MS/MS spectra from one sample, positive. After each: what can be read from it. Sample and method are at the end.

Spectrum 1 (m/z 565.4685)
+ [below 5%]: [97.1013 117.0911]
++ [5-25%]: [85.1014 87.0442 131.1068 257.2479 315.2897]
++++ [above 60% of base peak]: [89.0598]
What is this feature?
C31H65O8+; most likely C31H64O8 as [M+H]+. No structure assigned. Class: Organooxygen compounds. Estimated probability 0.99. Retention time: 7.9 min.
Ranked candidates for C31H64O8 [M+H]+: CCCCCCCCCCCCOCC(C)OCC(C)OCC(C)OCC(C)OCC(C)OCCOCCO, p=0.44; not listed, p=0.56
Annotated peaks: 315.2897 C19H39O3+; 257.2479 C16H33O2+; 131.1068 C7H15O2+; 97.1013 C7H13+; 87.0442 C4H7O2+; 85.1014 C6H13+

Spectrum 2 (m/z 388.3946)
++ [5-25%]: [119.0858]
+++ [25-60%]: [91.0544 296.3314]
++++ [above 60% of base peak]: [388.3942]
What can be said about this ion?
Composition C27H50N+; not identified further. Class: Benzene and substituted derivatives. Estimated probability 1.00. Retention time: 9.7 min.
Annotated peaks: 388.3942 C27H50N+ (precursor); 296.3314 C20H42N+; 119.0858 C9H11+; 91.0544 C7H7+

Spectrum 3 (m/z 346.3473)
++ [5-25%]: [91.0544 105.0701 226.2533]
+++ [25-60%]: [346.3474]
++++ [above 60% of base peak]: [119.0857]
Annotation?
Composition C24H44N+; not identified further. Estimated probability 1.00. Retention time: 6.6 min.
Annotated peaks: 346.3474 C24H44N+ (precursor); 226.2533 C15H32N+; 119.0857 C9H11+; 105.0701 C8H9+; 91.0544 C7H7+

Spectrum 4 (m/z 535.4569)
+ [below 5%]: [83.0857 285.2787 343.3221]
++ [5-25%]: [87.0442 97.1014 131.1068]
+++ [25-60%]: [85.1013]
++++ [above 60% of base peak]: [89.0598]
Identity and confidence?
Composition C30H63O7+; not identified further. This ion alone may not settle the call. Estimated probability 0.92. Retention time: 8.3 min.
Annotated peaks: 343.3221 C21H43O3+; 285.2787 C18H37O2+; 131.1068 C7H15O2+; 97.1014 C7H13+; 87.0442 C4H7O2+; 85.1013 C6H13+; 83.0857 C6H11+

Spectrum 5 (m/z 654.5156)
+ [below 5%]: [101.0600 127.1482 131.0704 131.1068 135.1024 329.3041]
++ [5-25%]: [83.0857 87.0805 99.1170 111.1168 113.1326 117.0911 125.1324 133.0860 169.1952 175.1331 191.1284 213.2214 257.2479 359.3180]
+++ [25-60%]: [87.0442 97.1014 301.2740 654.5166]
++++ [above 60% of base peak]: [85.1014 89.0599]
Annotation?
C34H72NO10+; most likely C34H68O10 as [M+NH4]+. No structure assigned. Class: Organooxygen compounds. Estimated probability 0.95. Retention time: 8.2 min.
Annotated peaks: 654.5166 C34H72NO10+ (precursor); 301.2740 C18H37O3+; 257.2479 C16H33O2+; 213.2214 C14H29O+; 191.1284 C9H19O4+; 175.1331 C9H19O3+; 169.1952 C12H25+; 131.1068 C7H15O2+; 127.1482 C9H19+; 125.1324 C9H17+; 117.0911 C6H13O2+; 113.1326 C8H17+; 111.1168 C8H15+; 99.1170 C7H15+; 97.1014 C7H13+; 87.0805 C5H11O+; 87.0442 C4H7O2+; 85.1014 C6H13+; 83.0857 C6H11+

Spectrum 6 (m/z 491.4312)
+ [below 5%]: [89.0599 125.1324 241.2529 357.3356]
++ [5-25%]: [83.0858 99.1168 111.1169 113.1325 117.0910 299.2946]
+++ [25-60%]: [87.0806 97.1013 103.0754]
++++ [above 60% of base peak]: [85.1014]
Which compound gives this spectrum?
C28H59O6+; most likely C28H58O6 as [M+H]+. No structure assigned. Class: Organooxygen compounds. Estimated probability 0.92. Retention time: 8.4 min.
Annotated peaks: 299.2946 C19H39O2+; 125.1324 C9H17+; 117.0910 C6H13O2+; 113.1325 C8H17+; 111.1169 C8H15+; 103.0754 C5H11O2+; 99.1168 C7H15+; 97.1013 C7H13+; 87.0806 C5H11O+; 85.1014 C6H13+; 83.0858 C6H11+

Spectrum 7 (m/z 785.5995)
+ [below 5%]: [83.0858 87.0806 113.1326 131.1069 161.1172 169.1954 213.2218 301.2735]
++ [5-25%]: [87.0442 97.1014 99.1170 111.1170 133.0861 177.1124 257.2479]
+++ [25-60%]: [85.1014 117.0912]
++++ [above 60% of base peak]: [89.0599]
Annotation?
Composition C41H85O13+; not identified further. Class: Organooxygen compounds. Estimated probability 0.93. Retention time: 7.6 min.
Annotated peaks: 257.2479 C16H33O2+; 177.1124 C8H17O4+; 169.1954 C12H25+; 133.0861 C6H13O3+; 117.0912 C6H13O2+; 111.1170 C8H15+; 99.1170 C7H15+; 97.1014 C7H13+; 89.0599 C4H9O2+; 87.0442 C4H7O2+; 85.1014 C6H13+; 83.0858 C6H11+

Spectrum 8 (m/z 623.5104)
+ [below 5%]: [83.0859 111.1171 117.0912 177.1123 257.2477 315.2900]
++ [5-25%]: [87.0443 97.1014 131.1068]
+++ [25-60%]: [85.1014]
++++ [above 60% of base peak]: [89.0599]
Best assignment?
Composition C34H71O9+; not identified further. Class: Organooxygen compounds. Estimated probability 0.98. Retention time: 8.1 min.
Annotated peaks: 131.1068 C7H15O2+; 97.1014 C7H13+; 87.0443 C4H7O2+; 85.1014 C6H13+; 83.0859 C6H11+

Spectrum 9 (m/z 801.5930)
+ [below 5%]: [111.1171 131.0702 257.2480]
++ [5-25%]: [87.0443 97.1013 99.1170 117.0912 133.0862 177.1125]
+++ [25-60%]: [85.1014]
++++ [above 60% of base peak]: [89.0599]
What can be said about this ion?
Composition C41H85O14+; not identified further. Class: Organooxygen compounds. Estimated probability 0.91. Retention time: 7.1 min.
Annotated peaks: 177.1125 C8H17O4+; 133.0862 C6H13O3+; 117.0912 C6H13O2+; 99.1170 C7H15+; 97.1013 C7H13+; 89.0599 C4H9O2+; 87.0443 C4H7O2+; 85.1014 C6H13+

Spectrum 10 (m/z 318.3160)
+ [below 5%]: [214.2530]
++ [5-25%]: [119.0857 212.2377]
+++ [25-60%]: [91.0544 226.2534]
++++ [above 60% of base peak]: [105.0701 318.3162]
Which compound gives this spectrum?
Composition C22H40N+; not identified further. Class: Benzene and substituted derivatives. Estimated probability 1.00. Retention time: 5.9 min.
Annotated peaks: 318.3162 C22H40N+ (precursor); 226.2534 C15H32N+; 214.2530 C14H32N+; 212.2377 C14H30N+; 119.0857 C9H11+; 105.0701 C8H9+; 91.0544 C7H7+

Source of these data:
Species named by the depositors: Homo sapiens
Instrument: Q Exactive
Sample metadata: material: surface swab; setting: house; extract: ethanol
Dataset: Homechem LCMS data
Tags: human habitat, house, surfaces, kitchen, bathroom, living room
